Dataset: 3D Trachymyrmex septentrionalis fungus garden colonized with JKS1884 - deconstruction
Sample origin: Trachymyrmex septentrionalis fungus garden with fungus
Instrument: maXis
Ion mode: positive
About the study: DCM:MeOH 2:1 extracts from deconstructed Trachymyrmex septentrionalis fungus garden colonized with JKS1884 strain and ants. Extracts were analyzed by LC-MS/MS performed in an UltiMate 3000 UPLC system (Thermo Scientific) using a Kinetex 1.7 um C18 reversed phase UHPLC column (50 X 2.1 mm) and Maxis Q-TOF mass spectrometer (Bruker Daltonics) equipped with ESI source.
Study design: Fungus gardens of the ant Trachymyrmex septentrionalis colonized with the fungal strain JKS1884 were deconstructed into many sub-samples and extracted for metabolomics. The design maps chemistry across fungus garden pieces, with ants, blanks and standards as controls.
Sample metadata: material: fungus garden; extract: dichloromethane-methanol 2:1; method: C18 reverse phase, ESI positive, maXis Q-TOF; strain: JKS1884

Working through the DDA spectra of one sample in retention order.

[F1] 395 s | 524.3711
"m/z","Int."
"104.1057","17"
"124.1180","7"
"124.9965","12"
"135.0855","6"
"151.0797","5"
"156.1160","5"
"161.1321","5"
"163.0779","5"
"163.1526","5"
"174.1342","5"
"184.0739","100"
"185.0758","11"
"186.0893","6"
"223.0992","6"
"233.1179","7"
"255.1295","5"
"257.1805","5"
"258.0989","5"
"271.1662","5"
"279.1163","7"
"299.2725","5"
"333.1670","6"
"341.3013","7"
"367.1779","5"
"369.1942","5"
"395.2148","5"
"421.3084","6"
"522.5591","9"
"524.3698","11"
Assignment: LPC 18:0, C26H54NO7P, [M+H]+; lysophosphatidylcholine by its class-specific fragments.
Peak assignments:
  m/z 524.3698 C26H55NO7P+ (precursor)
  m/z 421.3084 C22H46O5P+ loss of C4H9NO2
  m/z 271.1662 C11H28O5P+
  m/z 233.1179 C14H17O3+
  m/z 186.0893 C5H17NO4P+
  m/z 184.0739 C5H15NO4P+
  m/z 161.1321 C12H17+

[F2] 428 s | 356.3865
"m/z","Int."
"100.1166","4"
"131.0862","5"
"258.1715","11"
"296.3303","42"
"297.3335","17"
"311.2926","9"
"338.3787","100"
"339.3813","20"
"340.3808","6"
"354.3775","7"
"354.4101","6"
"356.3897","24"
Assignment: C23H50NO+; most likely C23H49NO as [M+H]+. No structure assigned.
Peak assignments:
  m/z 356.3897 C23H50NO+ (precursor)
  m/z 338.3787 C23H48N+ loss of H2O
  m/z 296.3303 C20H42N+ loss of C3H8O

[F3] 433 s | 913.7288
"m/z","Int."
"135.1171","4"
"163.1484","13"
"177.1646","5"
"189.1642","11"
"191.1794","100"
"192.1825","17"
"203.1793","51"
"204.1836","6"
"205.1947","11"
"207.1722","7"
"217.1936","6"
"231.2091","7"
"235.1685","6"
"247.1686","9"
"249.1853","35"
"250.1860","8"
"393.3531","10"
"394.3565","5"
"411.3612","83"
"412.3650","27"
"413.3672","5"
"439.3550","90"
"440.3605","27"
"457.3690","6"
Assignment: Composition C60H97O6+; not identified further.
Peak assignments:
  m/z 457.3690 C30H49O3+
  m/z 411.3612 C29H47O+
  m/z 393.3531 C29H45+
  m/z 249.1853 C16H25O2+
  m/z 247.1686 C16H23O2+
  m/z 235.1685 C15H23O2+
  m/z 205.1947 C15H25+
  m/z 203.1793 C15H23+
  m/z 191.1794 C14H23+
  m/z 189.1642 C14H21+
  m/z 177.1646 C13H21+
  m/z 163.1484 C12H19+
  m/z 135.1171 C10H15+

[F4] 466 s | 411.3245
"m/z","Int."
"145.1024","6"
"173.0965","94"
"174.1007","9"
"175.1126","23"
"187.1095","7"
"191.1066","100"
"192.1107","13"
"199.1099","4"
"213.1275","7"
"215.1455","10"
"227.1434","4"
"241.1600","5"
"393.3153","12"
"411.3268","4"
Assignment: Composition C28H43O2+; not identified further. Likely class: Steroids and steroid derivatives.
Peak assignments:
  m/z 411.3268 C28H43O2+ (precursor)
  m/z 393.3153 C28H41O+ loss of H2O
  m/z 241.1600 C17H21O+ loss of C11H22O
  m/z 227.1434 C16H19O+ loss of C12H24O
  m/z 213.1275 C15H17O+ loss of C13H26O
  m/z 191.1066 C12H15O2+
  m/z 175.1126 C12H15O+
  m/z 173.0965 C12H13O+
  m/z 145.1024 C11H13+

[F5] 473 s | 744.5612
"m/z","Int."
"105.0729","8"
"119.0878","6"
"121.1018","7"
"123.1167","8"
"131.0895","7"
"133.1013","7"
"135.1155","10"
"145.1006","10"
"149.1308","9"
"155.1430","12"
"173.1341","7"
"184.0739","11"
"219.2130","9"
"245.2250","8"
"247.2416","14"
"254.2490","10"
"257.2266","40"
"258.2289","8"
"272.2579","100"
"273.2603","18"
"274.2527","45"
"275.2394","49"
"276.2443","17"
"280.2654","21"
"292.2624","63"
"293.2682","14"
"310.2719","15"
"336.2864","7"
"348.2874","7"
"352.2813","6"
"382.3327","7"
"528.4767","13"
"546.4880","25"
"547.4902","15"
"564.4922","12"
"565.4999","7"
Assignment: [M+H]+ of HexCer 35:2;O4, C41H77NO10.
Peak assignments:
  m/z 565.4999 C39H65O2+ loss of C2H13NO8
  m/z 564.4922 C39H64O2+•
  m/z 547.4902 C39H63O+ loss of C2H15NO9
  m/z 546.4880 C35H64NO3+ loss of C6H14O7
  m/z 382.3327 C23H44NO3+
  m/z 292.2624 C19H34NO+
  m/z 280.2654 C18H34NO+
  m/z 274.2527 C19H32N+
  m/z 272.2579 C16H34NO2+
  m/z 257.2266 C19H29+
  m/z 254.2490 C16H32NO+
  m/z 247.2416 C18H31+
  m/z 184.0739 C9H12O4+•
  m/z 155.1430 C10H19O+
  m/z 145.1006 C11H13+
  m/z 133.1013 C10H13+
  m/z 123.1167 C9H15+
  m/z 121.1018 C9H13+

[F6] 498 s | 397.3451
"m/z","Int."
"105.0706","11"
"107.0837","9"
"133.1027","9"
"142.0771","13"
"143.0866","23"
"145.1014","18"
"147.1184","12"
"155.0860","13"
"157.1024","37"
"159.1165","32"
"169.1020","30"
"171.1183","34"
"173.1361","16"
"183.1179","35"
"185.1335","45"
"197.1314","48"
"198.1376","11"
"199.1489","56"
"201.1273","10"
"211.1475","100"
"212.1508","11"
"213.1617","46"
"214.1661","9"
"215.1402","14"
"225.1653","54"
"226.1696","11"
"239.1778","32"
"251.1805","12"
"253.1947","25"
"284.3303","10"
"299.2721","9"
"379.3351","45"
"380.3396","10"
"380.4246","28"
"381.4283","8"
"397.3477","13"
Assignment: Composition C28H45O+; not identified further. Likely class: Steroids and steroid derivatives.
Peak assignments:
  m/z 397.3477 C28H45O+ (precursor)
  m/z 379.3351 C28H43+ loss of H2O
  m/z 253.1947 C19H25+ loss of C9H20O
  m/z 225.1653 C17H21+ loss of C11H24O
  m/z 211.1475 C16H19+ loss of C12H26O
  m/z 201.1273 C14H17O+ loss of C14H28
  m/z 199.1489 C15H19+ loss of C13H26O
  m/z 185.1335 C14H17+
  m/z 183.1179 C14H15+
  m/z 169.1020 C13H13+
  m/z 159.1165 C12H15+
  m/z 157.1024 C12H13+
  m/z 155.0860 C12H11+
  m/z 145.1014 C11H13+
  m/z 143.0866 C11H11+
  m/z 142.0771 C11H10+•
  m/z 105.0706 C8H9+

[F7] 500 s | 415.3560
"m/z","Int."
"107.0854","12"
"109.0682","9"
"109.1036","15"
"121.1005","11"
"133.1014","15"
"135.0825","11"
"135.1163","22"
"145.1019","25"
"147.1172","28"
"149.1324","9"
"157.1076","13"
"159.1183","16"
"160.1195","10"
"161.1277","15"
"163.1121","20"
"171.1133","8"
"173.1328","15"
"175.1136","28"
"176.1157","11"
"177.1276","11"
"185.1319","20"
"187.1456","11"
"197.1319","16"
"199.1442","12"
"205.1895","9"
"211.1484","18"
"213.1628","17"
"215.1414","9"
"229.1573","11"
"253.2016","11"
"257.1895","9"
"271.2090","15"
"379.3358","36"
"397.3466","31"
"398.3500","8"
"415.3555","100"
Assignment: Composition C28H47O2+; not identified further. Likely class: Steroids and steroid derivatives.
Candidates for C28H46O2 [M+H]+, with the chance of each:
  CC(C)C(C)C=CC(C)C1CCC2C3CC=C4CC(O)CCC4(C)C3CC(O)C12C: 0.10
  5alpha-ergosta-7,22-diene-3beta,5-diol, CC(C)C(C)C=CC(C)C1CCC2C3=CCC4(O)CC(O)CCC4(C)C3CCC21C: 0.07
  CC(C)C(C)C=CC(C)C1CCC2C3CCC4CC(O)CCC4(C)C3C(=O)CC12C: 0.04
  not listed: 0.79
Peak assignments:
  m/z 415.3555 C28H47O2+ (precursor)
  m/z 397.3466 C28H45O+ loss of H2O
  m/z 379.3358 C28H43+ loss of 2 H2O
  m/z 257.1895 C18H25O+ loss of C10H22O
  m/z 211.1484 C16H19+
  m/z 197.1319 C15H17+
  m/z 185.1319 C14H17+
  m/z 177.1276 C12H17O+
  m/z 173.1328 C13H17+
  m/z 163.1121 C11H15O+
  m/z 149.1324 C11H17+
  m/z 147.1172 C11H15+
  m/z 145.1019 C11H13+
  m/z 135.1163 C10H15+
  m/z 133.1014 C10H13+
  m/z 121.1005 C9H13+
  m/z 107.0854 C8H11+

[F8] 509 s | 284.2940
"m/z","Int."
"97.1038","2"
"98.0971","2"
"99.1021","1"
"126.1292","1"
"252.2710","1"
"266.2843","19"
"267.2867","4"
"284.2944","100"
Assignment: C18H38NO+; most likely C18H37NO as [M+H]+. No structure assigned.
Candidates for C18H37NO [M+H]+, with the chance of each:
  N-octadecylidenehydroxylamine, CCCCCCCCCCCCCCCCCC=NO: 0.32
  N-octadecan-2-ylidenehydroxylamine, CCCCCCCCCCCCCCCCC(C)=NO: 0.13
  not listed: 0.55
Peak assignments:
  m/z 284.2944 C18H38NO+ (precursor)
  m/z 266.2843 C18H36N+ loss of H2O
  m/z 98.0971 C6H12N+ loss of C12H26O

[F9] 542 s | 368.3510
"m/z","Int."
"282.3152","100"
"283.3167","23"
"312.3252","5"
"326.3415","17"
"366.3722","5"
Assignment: Composition C23H46NO2+; not identified further.
Peak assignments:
  m/z 326.3415 C21H44NO+ loss of C2H2O
  m/z 312.3252 C20H42NO+ loss of C3H4O
  m/z 282.3152 C19H40N+ loss of C4H6O2

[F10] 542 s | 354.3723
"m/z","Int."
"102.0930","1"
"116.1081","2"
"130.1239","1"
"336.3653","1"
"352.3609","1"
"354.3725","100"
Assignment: C23H48NO+; most likely C23H47NO as [M+H]+. No structure assigned.
Candidates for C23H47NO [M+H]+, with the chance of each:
  N,N-dimethylhenicosanamide, CCCCCCCCCCCCCCCCCCCCC(=O)N(C)C: 0.21
  N-methyldocosanamide, CCCCCCCCCCCCCCCCCCCCCC(=O)NC: 0.04
  not listed: 0.75
Peak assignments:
  m/z 354.3725 C23H48NO+ (precursor)
  m/z 130.1239 C7H16NO+
  m/z 116.1081 C6H14NO+

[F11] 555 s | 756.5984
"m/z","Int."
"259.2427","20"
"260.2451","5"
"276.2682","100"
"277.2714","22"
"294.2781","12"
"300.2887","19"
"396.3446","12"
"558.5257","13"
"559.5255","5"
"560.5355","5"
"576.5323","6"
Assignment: C43H82NO9+; most likely C43H81NO9 as [M+H]+. No structure assigned. Likely class: Sphingolipids.
Peak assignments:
  m/z 559.5255 C41H67+ loss of C2H15NO9
  m/z 558.5257 C37H68NO2+ loss of C6H14O7
  m/z 300.2887 C18H38NO2+
  m/z 294.2781 C19H36NO+
  m/z 276.2682 C19H34N+
  m/z 259.2427 C19H31+

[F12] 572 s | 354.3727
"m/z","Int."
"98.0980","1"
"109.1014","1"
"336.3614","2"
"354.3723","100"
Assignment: Composition C23H48NO+; not identified further.
Peak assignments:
  m/z 354.3723 C23H48NO+ (precursor)
  m/z 336.3614 C23H46N+ loss of H2O
  m/z 109.1014 C8H13+

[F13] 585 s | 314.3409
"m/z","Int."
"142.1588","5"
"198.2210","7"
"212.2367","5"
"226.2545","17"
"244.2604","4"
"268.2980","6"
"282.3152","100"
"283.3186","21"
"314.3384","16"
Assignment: C20H44NO+; most likely C20H43NO as [M+H]+. No structure assigned.
Peak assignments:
  m/z 282.3152 C19H40N+ loss of CH4O
  m/z 226.2545 C15H32N+ loss of C5H12O
  m/z 212.2367 C14H30N+ loss of C6H14O
  m/z 198.2210 C13H28N+ loss of C7H16O
  m/z 142.1588 C9H20N+ loss of C11H24O

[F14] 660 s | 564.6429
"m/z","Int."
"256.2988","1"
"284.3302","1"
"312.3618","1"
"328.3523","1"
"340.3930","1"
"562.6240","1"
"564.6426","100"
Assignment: Composition C39H82N+; not identified further. Likely class: Organonitrogen compounds.
Candidates, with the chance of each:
  ethyl-methyl-dioctadecylazanium, CCCCCCCCCCCCCCCCCC[N+](C)(CC)CCCCCCCCCCCCCCCCCC as [M]+: 0.12
  CCCCCCCCCCCCCCCCCCCC[N+](C)(C)CCCCCCCCCCCCCCCCC as [M]+ (in silico): 0.11
  N-methyl-N-octadecylicosan-1-amine, CCCCCCCCCCCCCCCCCCCCN(C)CCCCCCCCCCCCCCCCCC as [M+H]+: 0.10
  not listed: 0.67
Peak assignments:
  m/z 564.6426 C39H82N+ (precursor)
  m/z 340.3930 C23H50N+
  m/z 312.3618 C21H46N+
  m/z 284.3302 C19H42N+

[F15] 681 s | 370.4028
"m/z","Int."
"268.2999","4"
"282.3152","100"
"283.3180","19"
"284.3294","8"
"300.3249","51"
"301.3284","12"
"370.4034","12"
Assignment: Composition C24H52NO+; not identified further. Likely class: Organonitrogen compounds.
Peak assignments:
  m/z 370.4034 C24H52NO+ (precursor)
  m/z 300.3249 C19H42NO+ loss of C5H10
  m/z 282.3152 C19H40N+ loss of C5H12O
  m/z 268.2999 C18H38N+ loss of C6H14O
